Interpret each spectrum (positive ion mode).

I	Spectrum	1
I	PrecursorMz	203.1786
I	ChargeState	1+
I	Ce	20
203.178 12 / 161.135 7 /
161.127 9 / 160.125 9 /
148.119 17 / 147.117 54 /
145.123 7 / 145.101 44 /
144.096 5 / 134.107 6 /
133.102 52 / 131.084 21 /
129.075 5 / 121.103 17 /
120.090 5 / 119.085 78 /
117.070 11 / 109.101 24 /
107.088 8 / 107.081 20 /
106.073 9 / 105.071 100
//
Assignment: The ion is C15H23+. Estimated probability 1.00. Retention time: 0.9 min.
Peak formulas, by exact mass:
- 105.071 C8H9+ loss of C7H14
- 109.101 C8H13+ loss of C7H10
- 117.070 C9H9+ loss of C6H14
- 119.085 C9H11+ loss of C6H12
- 131.084 C10H11+ loss of C5H12
- 133.102 C10H13+ loss of C5H10
- 145.101 C11H13+ loss of C4H10
- 147.117 C11H15+ loss of C4H8
- 203.178 C15H23+ precursor

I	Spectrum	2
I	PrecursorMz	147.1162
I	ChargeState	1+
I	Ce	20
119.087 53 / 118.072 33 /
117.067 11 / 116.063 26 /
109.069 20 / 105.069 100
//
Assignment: The ion is C11H15+. Estimated probability 1.00. Retention time: 0.9 min.
Peak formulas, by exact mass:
- 105.069 C8H9+ loss of C3H6
- 119.087 C9H11+ loss of C2H4

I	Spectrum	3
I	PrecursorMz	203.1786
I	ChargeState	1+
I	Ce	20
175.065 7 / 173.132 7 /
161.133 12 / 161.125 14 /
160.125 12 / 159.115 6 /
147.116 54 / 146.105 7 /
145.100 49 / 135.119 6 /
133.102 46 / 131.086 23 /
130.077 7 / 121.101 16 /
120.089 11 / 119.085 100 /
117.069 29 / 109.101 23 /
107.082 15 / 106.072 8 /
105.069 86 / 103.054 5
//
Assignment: The ion is C15H23+. Estimated probability 1.00. Retention time: 0.9 min.
Peak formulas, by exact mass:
- 103.054 C8H7+ loss of C7H16
- 105.069 C8H9+ loss of C7H14
- 109.101 C8H13+ loss of C7H10
- 117.069 C9H9+ loss of C6H14
- 119.085 C9H11+ loss of C6H12
- 121.101 C9H13+ loss of C6H10
- 131.086 C10H11+ loss of C5H12
- 133.102 C10H13+ loss of C5H10
- 145.100 C11H13+ loss of C4H10
- 147.116 C11H15+ loss of C4H8
- 161.133 C12H17+ loss of C3H6
- 173.132 C13H17+ loss of C2H6

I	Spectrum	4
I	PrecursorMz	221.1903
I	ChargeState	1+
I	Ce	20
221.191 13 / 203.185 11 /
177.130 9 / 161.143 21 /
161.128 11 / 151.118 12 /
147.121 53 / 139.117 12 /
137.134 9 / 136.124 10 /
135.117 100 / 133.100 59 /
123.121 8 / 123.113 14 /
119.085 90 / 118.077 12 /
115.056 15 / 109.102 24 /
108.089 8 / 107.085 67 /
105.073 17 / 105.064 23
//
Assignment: The ion is C15H25O+. Class: Prenol lipids. Estimated probability 0.97. Retention time: 0.9 min.
Peak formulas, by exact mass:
- 107.085 C8H11+ loss of C7H14O
- 109.102 C8H13+ loss of C7H12O
- 119.085 C9H11+ loss of C6H14O
- 133.100 C10H13+ loss of C5H12O
- 135.117 C10H15+ loss of C5H10O
- 137.134 C10H17+ loss of C5H8O
- 221.191 C15H25O+ precursor

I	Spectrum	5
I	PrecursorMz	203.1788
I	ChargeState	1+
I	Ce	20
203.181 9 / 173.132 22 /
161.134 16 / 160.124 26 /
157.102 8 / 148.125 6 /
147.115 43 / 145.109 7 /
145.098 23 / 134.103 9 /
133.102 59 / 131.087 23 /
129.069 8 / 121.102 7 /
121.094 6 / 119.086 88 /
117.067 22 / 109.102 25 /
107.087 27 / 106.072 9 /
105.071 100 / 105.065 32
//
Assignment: The ion is C15H23+. Estimated probability 1.00. Retention time: 1.0 min.
Peak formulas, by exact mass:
- 105.071 C8H9+ loss of C7H14
- 107.087 C8H11+ loss of C7H12
- 109.102 C8H13+ loss of C7H10
- 119.086 C9H11+ loss of C6H12
- 121.102 C9H13+ loss of C6H10
- 131.087 C10H11+ loss of C5H12
- 133.102 C10H13+ loss of C5H10
- 147.115 C11H15+ loss of C4H8
- 173.132 C13H17+ loss of C2H6
- 203.181 C15H23+ precursor

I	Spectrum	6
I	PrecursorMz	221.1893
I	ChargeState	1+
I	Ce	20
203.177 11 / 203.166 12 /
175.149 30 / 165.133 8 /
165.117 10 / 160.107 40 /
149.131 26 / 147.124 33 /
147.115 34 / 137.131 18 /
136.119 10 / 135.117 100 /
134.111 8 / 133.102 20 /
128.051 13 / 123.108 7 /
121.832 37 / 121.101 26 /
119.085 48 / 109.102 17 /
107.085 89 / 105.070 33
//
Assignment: The ion is C15H25O+. Estimated probability 1.00. Retention time: 1.0 min.
Peak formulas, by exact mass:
- 105.070 C8H9+ loss of C7H16O
- 107.085 C8H11+ loss of C7H14O
- 109.102 C8H13+ loss of C7H12O
- 119.085 C9H11+ loss of C6H14O
- 121.101 C9H13+ loss of C6H12O
- 133.102 C10H13+ loss of C5H12O
- 135.117 C10H15+ loss of C5H10O
- 137.131 C10H17+ loss of C5H8O
- 149.131 C11H17+ loss of C4H8O
- 175.149 C13H19+ loss of C2H6O

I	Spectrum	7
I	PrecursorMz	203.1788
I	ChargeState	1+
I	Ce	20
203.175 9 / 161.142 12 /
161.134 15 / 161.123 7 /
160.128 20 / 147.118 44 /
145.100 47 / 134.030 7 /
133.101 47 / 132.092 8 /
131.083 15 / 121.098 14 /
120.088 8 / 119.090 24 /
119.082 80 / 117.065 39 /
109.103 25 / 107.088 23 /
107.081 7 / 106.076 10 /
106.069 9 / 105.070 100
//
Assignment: The ion is C15H23+. This ion alone may not settle the call. Estimated probability 0.96. Retention time: 1.0 min.
Peak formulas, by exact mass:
- 105.070 C8H9+ loss of C7H14
- 109.103 C8H13+ loss of C7H10
- 133.101 C10H13+ loss of C5H10
- 145.100 C11H13+ loss of C4H10
- 147.118 C11H15+ loss of C4H8
- 161.134 C12H17+ loss of C3H6

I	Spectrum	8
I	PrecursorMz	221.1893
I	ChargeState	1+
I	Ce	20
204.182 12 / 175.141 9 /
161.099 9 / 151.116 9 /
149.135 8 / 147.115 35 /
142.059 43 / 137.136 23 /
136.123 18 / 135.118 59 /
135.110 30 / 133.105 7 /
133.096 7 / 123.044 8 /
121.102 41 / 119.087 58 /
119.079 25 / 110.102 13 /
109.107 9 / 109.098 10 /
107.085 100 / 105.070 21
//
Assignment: The ion is C15H25O+. Estimated probability 0.99. Retention time: 1.0 min.
Peak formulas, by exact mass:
- 105.070 C8H9+ loss of C7H16O
- 107.085 C8H11+ loss of C7H14O
- 119.087 C9H11+ loss of C6H14O
- 121.102 C9H13+ loss of C6H12O
- 135.118 C10H15+ loss of C5H10O
- 147.115 C11H15+ loss of C4H10O

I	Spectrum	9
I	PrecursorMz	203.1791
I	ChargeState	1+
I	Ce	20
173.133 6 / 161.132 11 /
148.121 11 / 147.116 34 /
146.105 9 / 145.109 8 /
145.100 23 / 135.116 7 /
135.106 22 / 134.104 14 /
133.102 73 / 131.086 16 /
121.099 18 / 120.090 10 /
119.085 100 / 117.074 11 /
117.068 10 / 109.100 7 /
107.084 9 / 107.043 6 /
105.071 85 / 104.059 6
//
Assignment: The ion is C15H23+. Estimated probability 1.00. Retention time: 1.0 min.
Peak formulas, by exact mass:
- 105.071 C8H9+ loss of C7H14
- 107.084 C8H11+ loss of C7H12
- 109.100 C8H13+ loss of C7H10
- 119.085 C9H11+ loss of C6H12
- 131.086 C10H11+ loss of C5H12
- 133.102 C10H13+ loss of C5H10
- 135.116 C10H15+ loss of C5H8
- 145.100 C11H13+ loss of C4H10
- 147.116 C11H15+ loss of C4H8
- 161.132 C12H17+ loss of C3H6
- 173.133 C13H17+ loss of C2H6

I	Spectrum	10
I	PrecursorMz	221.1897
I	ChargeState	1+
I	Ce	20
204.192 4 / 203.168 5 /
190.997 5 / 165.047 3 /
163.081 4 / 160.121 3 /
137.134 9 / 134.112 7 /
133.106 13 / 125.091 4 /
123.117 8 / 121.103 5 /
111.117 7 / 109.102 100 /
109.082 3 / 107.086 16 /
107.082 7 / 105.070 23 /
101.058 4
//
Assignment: The ion is C15H25O+. Estimated probability 0.92. Retention time: 1.0 min.
Peak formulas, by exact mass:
- 105.070 C8H9+ loss of C7H16O
- 107.086 C8H11+ loss of C7H14O
- 109.102 C8H13+ loss of C7H12O
- 111.117 C8H15+ loss of C7H10O
- 123.117 C9H15+ loss of C6H10O
- 137.134 C10H17+ loss of C5H8O

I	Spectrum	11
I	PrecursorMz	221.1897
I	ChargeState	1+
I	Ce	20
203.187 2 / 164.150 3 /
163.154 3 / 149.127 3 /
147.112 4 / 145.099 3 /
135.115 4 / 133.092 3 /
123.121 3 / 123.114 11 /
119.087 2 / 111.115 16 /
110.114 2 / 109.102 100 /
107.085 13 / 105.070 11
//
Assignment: The ion is C15H25O+. Estimated probability 1.00. Retention time: 1.0 min.
Peak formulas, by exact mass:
- 105.070 C8H9+ loss of C7H16O
- 107.085 C8H11+ loss of C7H14O
- 109.102 C8H13+ loss of C7H12O
- 111.115 C8H15+ loss of C7H10O

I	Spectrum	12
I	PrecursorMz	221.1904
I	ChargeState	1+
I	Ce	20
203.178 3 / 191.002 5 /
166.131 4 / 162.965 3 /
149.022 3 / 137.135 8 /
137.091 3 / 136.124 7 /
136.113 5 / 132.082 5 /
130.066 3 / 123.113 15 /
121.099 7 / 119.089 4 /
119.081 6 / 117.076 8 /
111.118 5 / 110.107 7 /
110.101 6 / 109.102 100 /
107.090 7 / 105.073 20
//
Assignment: The ion is C15H25O+. Estimated probability 0.92. Retention time: 1.0 min.
Peak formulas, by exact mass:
- 109.102 C8H13+ loss of C7H12O
- 111.118 C8H15+ loss of C7H10O

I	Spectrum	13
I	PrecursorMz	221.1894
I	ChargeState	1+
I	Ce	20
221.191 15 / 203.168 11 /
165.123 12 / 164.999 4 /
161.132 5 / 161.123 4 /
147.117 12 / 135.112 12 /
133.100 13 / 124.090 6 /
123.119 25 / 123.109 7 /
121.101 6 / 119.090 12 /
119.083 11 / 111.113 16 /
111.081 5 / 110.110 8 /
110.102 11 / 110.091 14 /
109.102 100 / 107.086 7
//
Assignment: The ion is C15H25O+. Class: Prenol lipids. Estimated probability 0.99. Retention time: 1.1 min.
Peak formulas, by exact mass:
- 107.086 C8H11+ loss of C7H14O
- 109.102 C8H13+ loss of C7H12O
- 111.081 C7H11O+ loss of C8H14
- 121.101 C9H13+ loss of C6H12O
- 133.100 C10H13+ loss of C5H12O
- 147.117 C11H15+ loss of C4H10O
- 161.132 C12H17+ loss of C3H8O
- 221.191 C15H25O+ precursor

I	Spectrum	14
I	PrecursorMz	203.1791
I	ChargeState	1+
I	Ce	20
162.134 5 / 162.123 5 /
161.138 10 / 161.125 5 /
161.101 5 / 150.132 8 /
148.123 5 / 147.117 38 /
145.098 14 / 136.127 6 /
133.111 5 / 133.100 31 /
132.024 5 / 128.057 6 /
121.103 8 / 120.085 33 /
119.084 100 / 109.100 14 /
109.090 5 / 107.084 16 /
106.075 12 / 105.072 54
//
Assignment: The ion is C15H23+. Estimated probability 0.98. Retention time: 1.1 min.
Peak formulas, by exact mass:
- 109.100 C8H13+ loss of C7H10
- 119.084 C9H11+ loss of C6H12
- 133.100 C10H13+ loss of C5H10
- 147.117 C11H15+ loss of C4H8

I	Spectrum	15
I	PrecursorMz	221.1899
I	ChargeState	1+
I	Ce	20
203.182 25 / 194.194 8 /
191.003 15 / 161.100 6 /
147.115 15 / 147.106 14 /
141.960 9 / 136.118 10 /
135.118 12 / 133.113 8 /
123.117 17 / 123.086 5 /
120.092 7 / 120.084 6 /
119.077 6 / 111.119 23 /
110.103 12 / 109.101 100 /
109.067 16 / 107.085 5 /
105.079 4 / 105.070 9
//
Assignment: The ion is C15H25O+. Estimated probability 0.98. Retention time: 1.1 min.
Peak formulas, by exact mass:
- 105.070 C8H9+ loss of C7H16O
- 107.085 C8H11+ loss of C7H14O
- 109.101 C8H13+ loss of C7H12O
- 123.117 C9H15+ loss of C6H10O
- 135.118 C10H15+ loss of C5H10O
- 147.115 C11H15+ loss of C4H10O
Chance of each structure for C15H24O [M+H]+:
- CC1=CCC(C2=CCCC(CO)C2)C1(C)C, p=0.05
- something else, p=0.95

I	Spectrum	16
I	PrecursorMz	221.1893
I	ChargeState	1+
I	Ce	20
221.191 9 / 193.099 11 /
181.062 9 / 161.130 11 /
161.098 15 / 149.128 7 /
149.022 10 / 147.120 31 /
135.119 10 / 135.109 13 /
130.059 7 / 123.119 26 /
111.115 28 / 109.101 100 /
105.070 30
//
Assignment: The ion is C15H25O+. Estimated probability 0.95. Retention time: 1.1 min.
Peak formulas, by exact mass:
- 105.070 C8H9+ loss of C7H16O
- 109.101 C8H13+ loss of C7H12O
- 111.115 C8H15+ loss of C7H10O
- 221.191 C15H25O+ precursor

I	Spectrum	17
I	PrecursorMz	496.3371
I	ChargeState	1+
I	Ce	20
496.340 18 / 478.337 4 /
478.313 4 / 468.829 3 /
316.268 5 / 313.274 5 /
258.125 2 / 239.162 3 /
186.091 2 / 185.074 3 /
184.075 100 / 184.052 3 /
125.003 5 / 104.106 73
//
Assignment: [M+H]+ of LPC 16:0, C24H50NO7P (rule-based lipid annotation). Retention time: 1.9 min.
Peak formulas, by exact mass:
- 104.106 C5H14NO+
- 313.274 C19H37O3+ loss of C5H14NO4P
- 496.340 C24H51NO7P+ precursor

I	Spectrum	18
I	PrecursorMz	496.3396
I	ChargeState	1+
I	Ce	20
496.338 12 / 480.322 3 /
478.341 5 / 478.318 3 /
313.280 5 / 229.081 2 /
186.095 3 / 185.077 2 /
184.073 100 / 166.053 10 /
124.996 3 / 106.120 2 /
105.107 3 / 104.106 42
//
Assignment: lysophosphatidylcholine; LPC 16:0; C24H50NO7P; [M+H]+. Retention time: 1.9 min.
Peak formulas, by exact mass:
- 104.106 C5H14NO+
- 184.073 C5H15NO4P+
- 496.338 C24H51NO7P+ precursor

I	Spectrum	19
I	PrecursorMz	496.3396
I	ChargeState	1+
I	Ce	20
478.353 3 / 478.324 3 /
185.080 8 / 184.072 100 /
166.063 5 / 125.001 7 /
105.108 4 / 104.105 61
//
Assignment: [M]+ of LPC 16:0, C24H51NO7P; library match, given at the level the spectrum supports. The spectrum gives chain length, not branching or attachment site. Compound class: lysophosphatidylcholine. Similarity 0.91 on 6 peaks. Retention time: 1.9 min.
Peak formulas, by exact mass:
- 125.001 C2H6O4P+
- 184.072 C5H15NO4P+

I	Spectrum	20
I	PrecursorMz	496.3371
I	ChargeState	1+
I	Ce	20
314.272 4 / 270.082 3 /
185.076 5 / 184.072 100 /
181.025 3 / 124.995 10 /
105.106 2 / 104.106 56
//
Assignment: lysophosphatidylcholine; LPC 16:0; C24H50NO7P; [M+H]+. Retention time: 1.9 min.
Peak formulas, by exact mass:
- 104.106 C5H14NO+
- 184.072 C5H15NO4P+

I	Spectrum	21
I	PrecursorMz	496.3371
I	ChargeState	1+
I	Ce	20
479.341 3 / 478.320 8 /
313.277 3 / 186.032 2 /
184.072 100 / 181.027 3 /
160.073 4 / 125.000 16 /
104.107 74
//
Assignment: Lipid: LPC 16:0 (C24H50NO7P, [M+H]+). Retention time: 1.9 min.
Peak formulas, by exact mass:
- 104.107 C5H14NO+
- 125.000 C2H6O4P+
- 184.072 C5H15NO4P+

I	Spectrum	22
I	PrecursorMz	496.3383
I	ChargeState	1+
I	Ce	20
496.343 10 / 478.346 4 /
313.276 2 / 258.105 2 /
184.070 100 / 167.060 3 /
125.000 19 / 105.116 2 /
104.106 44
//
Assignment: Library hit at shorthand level: LPC 16:0 | C24H50NO7P | [M+H]+. Class: lysophosphatidylcholine. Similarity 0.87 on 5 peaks. Retention time: 1.9 min.
Peak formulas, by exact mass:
- 104.106 C5H14NO+
- 125.000 C2H6O4P+
- 496.343 C24H51NO7P+ precursor

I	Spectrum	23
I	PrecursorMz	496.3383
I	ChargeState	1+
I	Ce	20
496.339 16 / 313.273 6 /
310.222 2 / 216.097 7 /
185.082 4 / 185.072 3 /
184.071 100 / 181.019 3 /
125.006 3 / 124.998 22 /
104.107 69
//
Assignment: Level 3: LPC 16:0 | C24H50NO7P | [M+H]+. The spectrum gives chain length, not branching or attachment site. Retention time: 1.9 min.
Peak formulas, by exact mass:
- 104.107 C5H14NO+
- 216.097 C6H19NO5P+
- 313.273 C19H37O3+ loss of C5H14NO4P
- 496.339 C24H51NO7P+ precursor

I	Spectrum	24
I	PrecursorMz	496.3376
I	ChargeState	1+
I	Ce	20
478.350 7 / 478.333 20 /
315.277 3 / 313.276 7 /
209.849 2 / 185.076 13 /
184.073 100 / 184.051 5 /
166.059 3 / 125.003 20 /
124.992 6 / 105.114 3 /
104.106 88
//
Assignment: Fragments are those of a lysophosphatidylcholine. Mass fits LPC 16:0, C24H50NO7P, as [M+H]+. Retention time: 1.9 min.
Peak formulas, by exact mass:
- 104.106 C5H14NO+
- 184.073 C5H15NO4P+
- 313.276 C19H37O3+ loss of C5H14NO4P
- 478.333 C24H49NO6P+ loss of H2O

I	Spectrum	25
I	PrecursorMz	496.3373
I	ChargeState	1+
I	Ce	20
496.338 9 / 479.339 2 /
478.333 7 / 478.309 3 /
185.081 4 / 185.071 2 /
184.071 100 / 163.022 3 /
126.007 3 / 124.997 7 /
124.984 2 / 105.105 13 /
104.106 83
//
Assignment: LPC 16:0, C24H50NO7P, [M+H]+; lysophosphatidylcholine by its class-specific fragments. Retention time: 1.9 min.
Peak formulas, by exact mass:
- 104.106 C5H14NO+
- 478.333 C24H49NO6P+ loss of H2O
- 496.338 C24H51NO7P+ precursor

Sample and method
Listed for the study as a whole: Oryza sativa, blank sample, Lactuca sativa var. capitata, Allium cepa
Instrument: Waters Xevo G2 Q-Tof
Sample metadata: tissue: fruit; organism: Lindera praecox
Dataset: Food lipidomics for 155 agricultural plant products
